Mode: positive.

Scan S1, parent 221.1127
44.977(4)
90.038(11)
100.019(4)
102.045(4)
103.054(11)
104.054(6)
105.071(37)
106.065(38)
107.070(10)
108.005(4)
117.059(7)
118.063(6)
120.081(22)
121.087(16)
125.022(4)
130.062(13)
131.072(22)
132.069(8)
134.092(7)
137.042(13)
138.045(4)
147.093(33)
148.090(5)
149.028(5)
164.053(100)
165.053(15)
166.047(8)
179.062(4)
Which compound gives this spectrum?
Best structure, with high confidence: Xylazine, Cc1cccc(C)c1NC1=NCCCS1 (C12H16N2S, [M+H]+). Class: Benzene and substituted derivatives. Confidence 0.97. Observed at 191 s.
Chance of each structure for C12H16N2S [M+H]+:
- Xylazine, Cc1cccc(C)c1NC1=NCCCS1 0.97
- other 0.03

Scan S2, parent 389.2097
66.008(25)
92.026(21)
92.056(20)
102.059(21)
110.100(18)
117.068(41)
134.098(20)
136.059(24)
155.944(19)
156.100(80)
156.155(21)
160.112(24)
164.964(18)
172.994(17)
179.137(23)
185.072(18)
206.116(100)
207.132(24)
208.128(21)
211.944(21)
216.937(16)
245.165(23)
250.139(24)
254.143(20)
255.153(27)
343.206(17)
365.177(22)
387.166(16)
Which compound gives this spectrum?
C21H29N2O5+; most likely C21H28N2O5 as [M+H]+. No structure assigned. Class: Carboxylic acids and derivatives. Confidence 0.96. Observed at 222 s.
Chance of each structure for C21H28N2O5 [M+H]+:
- CC(NC(CCc1ccccc1)C(=O)O)C(=O)N1C(C(=O)O)CC2CCCC21 0.46
- zabiciprilat, CC(NC(CCc1ccccc1)C(=O)O)C(=O)N1C2CCC(CC2)C1C(=O)O 0.08
- other 0.46

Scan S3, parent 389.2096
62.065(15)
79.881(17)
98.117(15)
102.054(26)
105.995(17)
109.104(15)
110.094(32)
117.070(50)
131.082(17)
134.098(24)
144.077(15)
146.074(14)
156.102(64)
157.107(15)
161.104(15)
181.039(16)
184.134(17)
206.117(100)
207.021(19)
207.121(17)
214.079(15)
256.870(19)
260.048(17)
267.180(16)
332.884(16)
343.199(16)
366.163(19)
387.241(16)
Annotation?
C21H29N2O5+; most likely C21H28N2O5 as [M+H]+. No structure assigned. Class: Carboxylic acids and derivatives. Confidence 0.96. Observed at 224 s.
Chance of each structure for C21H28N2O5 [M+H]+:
- CC(NC(CCc1ccccc1)C(=O)O)C(=O)N1C(C(=O)O)CC2CCCC21 0.46
- zabiciprilat, CC(NC(CCc1ccccc1)C(=O)O)C(=O)N1C2CCC(CC2)C1C(=O)O 0.13
- other 0.41

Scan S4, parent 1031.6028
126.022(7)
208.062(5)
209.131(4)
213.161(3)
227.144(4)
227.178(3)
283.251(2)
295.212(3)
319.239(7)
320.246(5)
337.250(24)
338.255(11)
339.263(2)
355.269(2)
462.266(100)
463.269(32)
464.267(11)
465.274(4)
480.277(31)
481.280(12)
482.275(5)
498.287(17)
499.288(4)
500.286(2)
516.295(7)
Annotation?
The ion is C52H91N2O14S2+. Class: Steroids and steroid derivatives. Confidence 1.00. Observed at 249 s.
Chance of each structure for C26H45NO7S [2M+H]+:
- Taurocholic acid, CC(CCC(=O)NCCS(=O)(=O)O)C1CCC2C3C(O)CC4CC(O)CCC4(C)C3CC(O)C12C 0.30
- CC1CC(O)CC2CC(O)C3C(CC(O)C4(C)C(C(C)CCC(=O)NCCS(=O)(=O)O)CCC34)C12 0.03
- other 0.67

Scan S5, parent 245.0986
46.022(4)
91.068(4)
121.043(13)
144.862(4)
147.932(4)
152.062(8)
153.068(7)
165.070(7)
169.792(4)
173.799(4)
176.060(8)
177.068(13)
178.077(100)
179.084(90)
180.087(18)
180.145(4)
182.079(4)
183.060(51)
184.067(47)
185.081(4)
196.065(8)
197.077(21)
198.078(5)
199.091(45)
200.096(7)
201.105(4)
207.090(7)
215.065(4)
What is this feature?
Best structure, with high confidence: Flurbiprofen, CC(C(=O)O)c1ccc(-c2ccccc2)c(F)c1 (C15H13FO2, [M+H]+). Class: Benzene and substituted derivatives. Confidence 0.98. Observed at 307 s.
Chance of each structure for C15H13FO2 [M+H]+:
- Flurbiprofen, CC(C(=O)O)c1ccc(-c2ccccc2)c(F)c1 0.98
- other 0.02

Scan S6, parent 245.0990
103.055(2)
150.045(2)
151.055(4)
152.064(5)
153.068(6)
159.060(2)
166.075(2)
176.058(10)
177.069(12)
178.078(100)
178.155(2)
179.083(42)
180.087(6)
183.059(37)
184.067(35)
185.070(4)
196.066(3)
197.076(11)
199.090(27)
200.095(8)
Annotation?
Best structure, with high confidence: Flurbiprofen, CC(C(=O)O)c1ccc(-c2ccccc2)c(F)c1 (C15H13FO2, [M+H]+). Class: Benzene and substituted derivatives. Confidence 0.99. Observed at 309 s.
Chance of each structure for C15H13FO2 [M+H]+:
- Flurbiprofen, CC(C(=O)O)c1ccc(-c2ccccc2)c(F)c1 0.99
- other 0.01

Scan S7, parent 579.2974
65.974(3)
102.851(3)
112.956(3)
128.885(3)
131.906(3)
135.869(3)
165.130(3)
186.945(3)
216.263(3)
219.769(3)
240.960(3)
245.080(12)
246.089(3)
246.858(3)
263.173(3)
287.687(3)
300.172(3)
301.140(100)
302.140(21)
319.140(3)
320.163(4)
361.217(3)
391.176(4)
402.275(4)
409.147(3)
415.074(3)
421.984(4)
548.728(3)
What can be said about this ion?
The ion is C32H44NaO8+. Confidence 0.91. Observed at 368 s.

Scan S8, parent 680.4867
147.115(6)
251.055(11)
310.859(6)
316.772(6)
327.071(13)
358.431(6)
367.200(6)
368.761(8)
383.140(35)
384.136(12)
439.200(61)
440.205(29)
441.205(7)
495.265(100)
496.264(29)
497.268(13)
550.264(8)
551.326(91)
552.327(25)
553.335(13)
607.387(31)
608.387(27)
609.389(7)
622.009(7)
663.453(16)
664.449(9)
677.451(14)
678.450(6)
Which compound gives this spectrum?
The ion is C42H67NO4P+. Class: Organic phosphoric acids and derivatives. Confidence 0.94. Observed at 470 s.

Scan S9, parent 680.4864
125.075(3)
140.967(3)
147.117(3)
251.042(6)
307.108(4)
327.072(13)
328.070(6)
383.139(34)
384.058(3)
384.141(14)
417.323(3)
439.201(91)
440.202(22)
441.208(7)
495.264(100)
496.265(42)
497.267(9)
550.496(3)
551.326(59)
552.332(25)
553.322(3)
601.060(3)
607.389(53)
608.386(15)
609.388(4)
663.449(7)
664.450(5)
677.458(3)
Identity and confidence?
The ion is C42H67NO4P+. Class: Organic phosphoric acids and derivatives. Confidence 0.94. Observed at 477 s.

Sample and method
Instrument: maXis
Extract: methanol
Dose: 10 µM
Run type: standard
Title: NIH Pharmacologically Active Library
